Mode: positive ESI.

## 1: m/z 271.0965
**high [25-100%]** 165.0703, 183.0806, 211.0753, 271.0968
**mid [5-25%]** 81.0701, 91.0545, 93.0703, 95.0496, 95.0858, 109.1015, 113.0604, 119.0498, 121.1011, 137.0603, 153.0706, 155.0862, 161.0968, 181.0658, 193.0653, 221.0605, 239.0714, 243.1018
C16H15O4+; most likely C16H14O4 as [M+H]+. No structure assigned. Likely class: Stilbenes. Elutes at 229 s.
Candidates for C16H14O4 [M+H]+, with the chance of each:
  COc1cc(C=Cc2ccc(O)c(C=O)c2)ccc1O 0.12
  COc1cc(C=Cc2ccc(O)cc2)cc(C=O)c1O (in silico) 0.05
  other 0.83
Peaks:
  271.0968: C16H15O4+ precursor
  243.1018: C15H15O3+ loss of CO
  239.0714: C15H11O3+ loss of CH4O
  221.0605: C15H9O2+ loss of CH6O2
  211.0753: C14H11O2+ loss of C2H4O2
  193.0653: C14H9O+ loss of C2H6O3
  183.0806: C13H11O+ loss of C3H4O3
  181.0658: C13H9O+ loss of C3H6O3
  165.0703: C13H9+ loss of C3H6O4
  155.0862: C12H11+ loss of C4H4O4
  153.0706: C12H9+ loss of C4H6O4
  137.0603: C8H9O2+ loss of C8H6O2
  119.0498: C8H7O+ loss of C8H8O3
  113.0604: C6H9O2+ loss of C10H6O2
  95.0496: C6H7O+ loss of C10H8O3
  93.0703: C7H9+ loss of C9H6O4
  91.0545: C7H7+ loss of C9H8O4
  81.0701: C6H9+ loss of C10H6O4

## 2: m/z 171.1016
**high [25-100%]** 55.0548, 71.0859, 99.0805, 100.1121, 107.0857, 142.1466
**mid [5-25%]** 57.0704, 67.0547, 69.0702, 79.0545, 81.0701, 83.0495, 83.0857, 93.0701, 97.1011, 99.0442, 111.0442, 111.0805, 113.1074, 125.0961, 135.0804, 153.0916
Ion formula C9H15O3+; adduct and structure open. Elutes at 231 s.
Peaks:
  153.0916: C9H13O2+ loss of H2O
  135.0804: C9H11O+ loss of 2 H2O
  125.0961: C8H13O+ loss of CH2O2
  111.0805: C7H11O+ loss of C2H4O2
  111.0442: C6H7O2+ loss of C3H8O
  107.0857: C8H11+ loss of CH2O2 + H2O
  99.0805: C6H11O+ loss of C3H4O2
  99.0442: C5H7O2+ loss of C4H8O
  97.1011: C7H13+ loss of C2H2O3
  93.0701: C7H9+ loss of C2H6O3
  83.0857: C6H11+ loss of C3H4O3
  83.0495: C5H7O+ loss of C4H8O2
  81.0701: C6H9+ loss of C3H6O3
  79.0545: C6H7+ loss of C3H8O3
  71.0859: C5H11+ loss of C4H4O3
  69.0702: C5H9+ loss of C4H6O3
  67.0547: C5H7+ loss of C4H8O3
  57.0704: C4H9+ loss of C5H6O3
  55.0548: C4H7+ loss of C5H8O3

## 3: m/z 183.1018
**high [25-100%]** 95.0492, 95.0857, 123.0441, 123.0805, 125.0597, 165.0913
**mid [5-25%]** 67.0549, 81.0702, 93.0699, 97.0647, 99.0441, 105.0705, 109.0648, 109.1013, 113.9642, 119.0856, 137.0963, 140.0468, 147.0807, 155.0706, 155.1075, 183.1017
Ion formula C10H15O3+; adduct and structure open. Elutes at 234 s.
Peaks:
  183.1017: C10H15O3+ precursor
  165.0913: C10H13O2+ loss of H2O
  155.1075: C9H15O2+ loss of CO
  155.0706: C8H11O3+ loss of C2H4
  147.0807: C10H11O+ loss of 2 H2O
  140.0468: C7H8O3+•
  137.0963: C9H13O+ loss of CH2O2
  125.0597: C7H9O2+ loss of C3H6O
  123.0805: C8H11O+ loss of C2H4O2
  123.0441: C7H7O2+ loss of C3H8O
  119.0856: C9H11+ loss of CH2O2 + H2O
  109.1013: C8H13+ loss of C2H2O3
  109.0648: C7H9O+ loss of C3H6O2
  105.0705: C8H9+ loss of C2H6O3
  99.0441: C5H7O2+ loss of C5H8O
  97.0647: C6H9O+ loss of C4H6O2
  95.0857: C7H11+ loss of C3H4O3
  95.0492: C6H7O+ loss of C4H8O2
  93.0699: C7H9+ loss of C3H6O3
  81.0702: C6H9+ loss of C4H6O3
  67.0549: C5H7+ loss of C5H8O3

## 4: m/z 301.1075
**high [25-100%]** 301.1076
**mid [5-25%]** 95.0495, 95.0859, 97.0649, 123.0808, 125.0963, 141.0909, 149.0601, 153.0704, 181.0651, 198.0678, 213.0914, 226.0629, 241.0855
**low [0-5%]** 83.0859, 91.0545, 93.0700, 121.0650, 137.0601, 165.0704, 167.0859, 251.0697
C17H17O5+; most likely C17H16O5 as [M+H]+. No structure assigned. Elutes at 235 s.
Candidates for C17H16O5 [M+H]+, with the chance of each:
  COc1cc(C=Cc2cc(C=O)c(O)c(OC)c2)ccc1O 0.12
  COc1cc(C=Cc2cc(C=O)cc(OC)c2O)ccc1O (in silico) 0.05
  other 0.83
Peaks:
  301.1076: C17H17O5+ precursor
  251.0697: C16H11O3+ loss of CH6O2
  241.0855: C15H13O3+ loss of C2H4O2
  226.0629: C14H10O3+•
  213.0914: C14H13O2+ loss of C3H4O3
  198.0678: C13H10O2+•
  181.0651: C13H9O+ loss of C4H8O4
  167.0859: C13H11+ loss of C4H6O5
  165.0704: C13H9+ loss of C4H8O5
  153.0704: C12H9+ loss of C5H8O5
  149.0601: C9H9O2+ loss of C8H8O3
  137.0601: C8H9O2+ loss of C9H8O3
  123.0808: C8H11O+ loss of C9H6O4
  121.0650: C8H9O+ loss of C9H8O4
  97.0649: C6H9O+
  95.0859: C7H11+
  95.0495: C6H7O+
  93.0700: C7H9+
  91.0545: C7H7+
  83.0859: C6H11+

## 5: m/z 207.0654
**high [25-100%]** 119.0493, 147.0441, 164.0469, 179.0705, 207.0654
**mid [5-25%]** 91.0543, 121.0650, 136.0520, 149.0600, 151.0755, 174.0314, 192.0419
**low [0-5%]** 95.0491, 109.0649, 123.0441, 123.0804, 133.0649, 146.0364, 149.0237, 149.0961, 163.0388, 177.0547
Level 3: related to the [M+H-H2O]+ ion of 3,4-Dimethoxycinnamic acid, COc1ccc(C=CC(=O)O)cc1OC, with +O (+15.9949 Da). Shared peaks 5, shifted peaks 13. Ion formula C11H11O4+. The link is tentative. Elutes at 237 s.
Peaks:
  207.0654: C11H11O4+ precursor
  192.0419: C10H8O4+•
  179.0705: C10H11O3+ loss of CO
  177.0547: C10H9O3+ loss of CH2O
  164.0469: C9H8O3+•
  163.0388: C9H7O3+ loss of C2H4O
  151.0755: C9H11O2+ loss of C2O2
  149.0600: C9H9O2+ loss of C2H2O2
  149.0237: C8H5O3+ loss of C3H6O
  147.0441: C9H7O2+ loss of C2H4O2
  136.0520: C8H8O2+•
  133.0649: C9H9O+ loss of C2H2O3
  123.0441: C7H7O2+ loss of C4H4O2
  121.0650: C8H9O+ loss of C3H2O3
  119.0493: C8H7O+ loss of C3H4O3
  95.0491: C6H7O+ loss of C5H4O3
  91.0543: C7H7+ loss of C4H4O4

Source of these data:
Organism or sample type: Homo sapiens
Instrument: Q Exactive
Study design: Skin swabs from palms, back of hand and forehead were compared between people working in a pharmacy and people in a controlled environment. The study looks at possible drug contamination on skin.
Run details: material: skin swab
Dataset: Pharm vs Control Skin study
Repository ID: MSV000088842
